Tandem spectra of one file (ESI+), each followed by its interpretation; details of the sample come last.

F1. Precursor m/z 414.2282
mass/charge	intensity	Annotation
414.2277	26	C24H32NO5+ (precursor)
397.2017	72	C24H29O5+ (NH3 lost)
396.2569	5
263.1273	25	C15H19O4+
247.1690	8	C16H23O2+
247.1325	5	C15H19O3+
217.1219	2
199.1107	2
182.0822	3
168.1018	4
159.1158	4	C12H15+
157.1003	3
156.1018	3
135.0798	20	C9H11O+
133.0646	7	C9H9O+
129.0537	6	C6H9O3+
119.0852	100	C9H11+
107.0855	3
102.1280	2
-> Composition C24H32NO5+; not identified further. Estimated probability 0.99. RT = 58 s

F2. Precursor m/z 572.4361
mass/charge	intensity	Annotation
572.4377	100	C28H62NO10+ (precursor)
570.6147	2
555.4107	12	C28H59O10+ (NH3 lost)
529.0650	1
514.2025	1
513.1885	1
415.2551	15	C18H39O10+
383.2414	1
371.2367	1
353.2147	1
327.2022	1
273.2427	2	C16H33O3+
230.2469	7	C14H32NO+
229.2173	1	C14H29O2+
221.1379	2	C10H21O5+
185.1882	1	C12H25O+
177.1108	5	C8H17O4+
175.0964	1	C8H15O4+
133.0851	8	C6H13O3+
89.0592	3	C4H9O2+
85.1031	1
-> Composition C28H62NO10+; not identified further. Likely class: Organooxygen compounds. Estimated probability 0.98. RT = 62 s

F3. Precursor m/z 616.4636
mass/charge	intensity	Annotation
616.4634	100	C30H66NO11+ (precursor)
614.4802	1
599.4360	12	C30H63O11+ (NH3 lost)
557.1663	4
556.2729	7
542.2958	1
500.2415	3
497.1900	1
474.2975	1
459.2814	7	C20H43O11+
453.1660	1
441.1732	1
429.3078	1
358.2294	1
345.2178	1
338.1082	1
317.1808	3
286.1993	1	C15H28NO4+
274.2836	1
273.2435	1	C16H33O3+
265.1656	1	C12H25O6+
265.1587	1	C19H21O+
230.2474	1	C14H32NO+
230.1376	1	C11H20NO4+
229.2139	2	C14H29O2+
221.1519	1	C14H21O2+
215.1257	5	C11H19O4+
199.1302	1
185.1876	1
177.1109	4	C8H17O4+
133.0844	4	C6H13O3+
104.1080	1
89.0599	2	C4H9O2+
88.1113	1
85.1011	1	C6H13+
57.0732	1
-> Composition C30H66NO11+; not identified further. Likely class: Organooxygen compounds. Estimated probability 0.99. RT = 68 s

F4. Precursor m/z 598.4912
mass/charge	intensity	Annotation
598.4890	100	C31H68NO9+ (precursor)
581.4630	27	C31H65O9+ (NH3 lost)
581.2346	1
556.2987	1
539.2531	1
538.3010	1
538.2797	1
493.3996	2
456.1481	1
456.1294	1
455.1479	1
371.2274	3	C16H35O9+
353.2200	1
343.3203	1
311.2957	1	C20H39O2+
299.2936	3	C19H39O2+
255.2665	1
221.1375	1
211.2420	1
195.1173	1
177.1122	3
161.1167	1
135.1010	1
133.0864	6
131.0702	1
117.0899	1
89.0608	3
85.1018	1
71.0860	1
60.0579	1
59.0624	4
-> Ion C31H68NO9+, likely [M+NH4]+ of C31H64O9; structure open. Likely class: Organooxygen compounds. Estimated probability 0.96. RT = 177 s.
Structure candidates for C31H64O9 [M+NH4]+, most likely first: CCCCCCCCCCCCCCCOCCOCCOCCOCCOCCOCCOCCOCCO (0.49); CC(C)CCCC(C)CCCC(C)CCOCCOCCOCCOCCOCCOCCOCCOCCO (0.05); other (0.46)

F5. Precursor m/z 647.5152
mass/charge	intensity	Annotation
647.5156	100	C35H72N2O6P+ (precursor)
629.5040	2	C35H70N2O5P+ (H2O lost)
184.0722	53	C5H15NO4P+
124.9995	1
-> sphingomyelin; SM 30:1;O2; C35H71N2O6P; [M+H]+. Sum composition; the individual chains are not resolved. RT = 267 s

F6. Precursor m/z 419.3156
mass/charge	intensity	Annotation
419.3151	100	C26H43O4+ (precursor)
389.1458	3
363.1696	14
363.0956	22
362.1091	3
361.0960	5
342.1805	9
341.1768	6
337.1828	6
335.1758	5
315.1659	3
307.0356	7
293.1732	14	C17H25O4+
281.1205	11
275.1632	19	C17H23O3+
273.2065	6	C15H29O4+
251.0469	3
231.0083	4
229.0035	4
225.0582	3
215.1426	4	C15H19O+
167.0436	2
167.0333	9	C8H7O4+
149.1316	3	C11H17+
149.0219	80	C8H5O3+
148.1199	7
148.0217	4
147.1158	10	C11H15+
135.1163	3
133.0946	3
131.0849	3
127.1472	22	C9H19+
85.1019	16	C6H13+
71.0861	16	C5H11+
57.0858	3
57.0706	10	C4H9+
-> Ion C26H43O4+, likely [M+H]+ of C26H42O4; structure open. Likely class: Benzene and substituted derivatives. Estimated probability 0.90. RT = 274 s.
Structure candidates for C26H42O4 [M+H]+, most likely first: Diisononyl phthalate, CC(C)CCCCCCOC(=O)c1ccccc1C(=O)OCCCCCCC(C)C (0.11); Bis(3,5,5-trimethylhexyl) phthalate, CC(CCOC(=O)c1ccccc1C(=O)OCCC(C)CC(C)(C)C)CC(C)(C)C (0.08); bis(4,6-dimethylheptyl) benzene-1,2-dicarboxylate, CC(C)CC(C)CCCOC(=O)c1ccccc1C(=O)OCCCC(C)CC(C)C (0.06); bis(4,5,5-trimethylhexyl) benzene-1,2-dicarboxylate, CC(CCCOC(=O)c1ccccc1C(=O)OCCCC(C)C(C)(C)C)C(C)(C)C (0.05); other (0.70)

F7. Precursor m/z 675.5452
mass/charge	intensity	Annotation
675.5439	100	C37H76N2O6P+ (precursor)
657.5250	1
184.0728	60	C5H15NO4P+
124.9994	1
-> Level 3: SM 32:1;O2 | C37H75N2O6P | [M+H]+. RT = 321 s

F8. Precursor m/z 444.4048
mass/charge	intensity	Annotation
427.4100	3
427.3811	71	C26H51O4+ (NH3 lost)
377.3428	6	C25H45O2+ (CH9NO2 lost)
365.1814	4
315.2509	15	C18H35O4+
297.2425	16
203.1267	16	C10H19O4+
185.1172	100	C10H17O3+
157.1212	4
139.1122	23	C9H15O+
121.1020	14	C9H13+
111.1163	4
95.0850	5	C7H11+
71.0861	5	C5H11+
-> Ion C26H54NO4+, likely [M+NH4]+ of C26H50O4; structure open. Estimated probability 0.99. RT = 335 s.
Structure candidates for C26H50O4 [M+NH4]+, most likely first: Dioctyl sebacate, CCCCCCCCOC(=O)CCCCCCCCC(=O)OCCCCCCCC (0.30); bis (2ethylhexyl) sebacate, CCCCC(CC)COC(=O)CCCCCCCCC(=O)OCC(CC)CCCC (0.09); bis(6-methylheptyl) decanedioate, CC(C)CCCCCOC(=O)CCCCCCCCC(=O)OCCCCCC(C)C (0.07); other (0.54)

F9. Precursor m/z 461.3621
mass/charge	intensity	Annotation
461.3618	100	C29H49O4+ (precursor)
371.2640	1
321.2073	1	C19H29O4+
307.1903	5	C18H27O4+
303.1948	6	C19H27O3+
289.1806	8	C18H25O3+
167.0336	1
155.1789	5	C11H23+
149.0226	36	C8H5O3+
141.1628	8	C10H21+
99.1169	6	C7H15+
85.1014	16	C6H13+
71.0869	10
57.0715	6
-> Ion C29H49O4+, likely [M+H]+ of C29H48O4; structure open. Estimated probability 0.98. RT = 350 s.
Structure candidates for C29H48O4 [M+H]+, most likely first: 1-O-decyl 2-O-undecyl benzene-1,2-dicarboxylate, CCCCCCCCCCCOC(=O)c1ccccc1C(=O)OCCCCCCCCCC (0.11); other (0.89)

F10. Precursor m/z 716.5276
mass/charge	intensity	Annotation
575.5052	100	C37H67O4+
184.0734	75	C5H15NO4P+
-> Composition C39H75NO8P+; not identified further. Likely class: Glycerophospholipids. Estimated probability 0.98. RT = 389 s

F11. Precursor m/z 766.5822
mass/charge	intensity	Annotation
766.5762	100	C44H81NO7P+ (precursor)
707.5084	1
625.5204	20
581.5427	2
526.3296	1
339.2905	2	C21H39O3+
184.0729	22	C5H15NO4P+
-> Composition C44H81NO7P+; not identified further. Likely class: Glycerophospholipids. Estimated probability 0.99. RT = 392 s

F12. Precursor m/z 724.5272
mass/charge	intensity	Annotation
724.5247	100	C41H75NO7P+ (precursor)
706.5181	2	C41H73NO6P+ (H2O lost)
665.4973	3
600.5087	5	C35H71NO4P+
583.5078	7	C39H67O3+
364.2619	18
361.2776	30
269.2273	1
184.0742	4
146.9795	2
-> Composition C41H75NO7P+; not identified further. Likely class: Glycerophospholipids. Estimated probability 1.00. RT = 409 s

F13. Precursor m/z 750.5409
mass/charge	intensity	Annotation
750.5461	100	C43H77NO7P+ (precursor)
732.5379	2
732.5131	1
609.5217	8
484.2805	2	C25H43NO6P+
464.3163	1	C23H47NO6P+
390.2759	12
387.2893	10	C25H39O3+
364.2647	3	C25H34NO+
361.2732	15	C23H37O3+
305.2798	1
292.2979	1
283.2663	2
279.2703	1
269.2284	1
255.2319	1	C16H31O2+
213.1605	1
203.1795	1	C15H23+
186.0765	2
185.0745	4
184.0731	15	C5H15NO4P+
161.1336	1
147.1171	1	C11H15+
-> Composition C43H77NO7P+; not identified further. Likely class: Glycerophospholipids. Estimated probability 0.99. RT = 412 s

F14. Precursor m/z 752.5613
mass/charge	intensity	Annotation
752.5599	100	C43H79NO7P+ (precursor)
746.6134	1
734.5519	2	C43H77NO6P+ (H2O lost)
711.2141	1
709.5163	3	C41H74O7P+ (C2H5N lost)
693.5353	1
611.5402	6	C41H71O3+
589.5518	1
579.5361	1
563.5400	1
484.2807	1	C25H43NO6P+
466.3292	1
392.2931	21
361.2737	35	C23H37O3+
294.3158	2	C20H40N+
269.2257	1
203.1791	1	C15H23+
184.0735	3	C5H15NO4P+
-> Composition C43H79NO7P+; not identified further. Likely class: Glycerophospholipids. Estimated probability 0.99. RT = 440 s

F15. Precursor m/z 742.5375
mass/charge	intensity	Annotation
742.5380	100	C39H78NNaO8P+ (precursor)
740.1482	1
699.4945	12	C37H73NaO8P+ (C2H5N lost)
619.5258	1	C37H72NaO5+
601.5182	11	C37H70NaO4+
579.5354	9
429.2383	1	C20H39NaO6P+
184.0723	1
164.0079	6	C2H8NNaO4P+
120.9656	1
-> Composition C39H78NNaO8P+; not identified further. Likely class: Glycerophospholipids. Estimated probability 0.99. RT = 442 s

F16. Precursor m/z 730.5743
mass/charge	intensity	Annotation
730.5756	100	C41H81NO7P+ (precursor)
725.5526	3
589.5561	6	C39H73O3+
462.2990	2
392.2930	25
339.2898	41	C21H39O3+
294.3167	3	C20H40N+
184.0719	3	C5H15NO4P+
-> Composition C41H81NO7P+; not identified further. Likely class: Glycerophospholipids. Estimated probability 1.00. RT = 468 s

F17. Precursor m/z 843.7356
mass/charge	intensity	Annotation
843.7337	100	C49H100N2O6P+ (precursor)
825.7179	1	C49H98N2O5P+ (H2O lost)
685.5528	1
184.0722	24	C5H15NO4P+
-> Ion C49H100N2O6P+, likely [M+H]+ of C49H99N2O6P; structure open. Estimated probability 0.96. RT = 538 s

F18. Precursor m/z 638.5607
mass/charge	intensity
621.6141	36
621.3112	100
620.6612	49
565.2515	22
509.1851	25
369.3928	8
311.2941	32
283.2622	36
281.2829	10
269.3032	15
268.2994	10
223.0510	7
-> No confident match or formula. RT = 559 s

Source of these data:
Organism: Ovis aries
Sample: dose: none; material: plasma; treatment: untreated control
Title: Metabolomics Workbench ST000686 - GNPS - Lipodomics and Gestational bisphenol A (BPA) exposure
Keywords: Metabolomics Workbench, ST000686, MS analysis
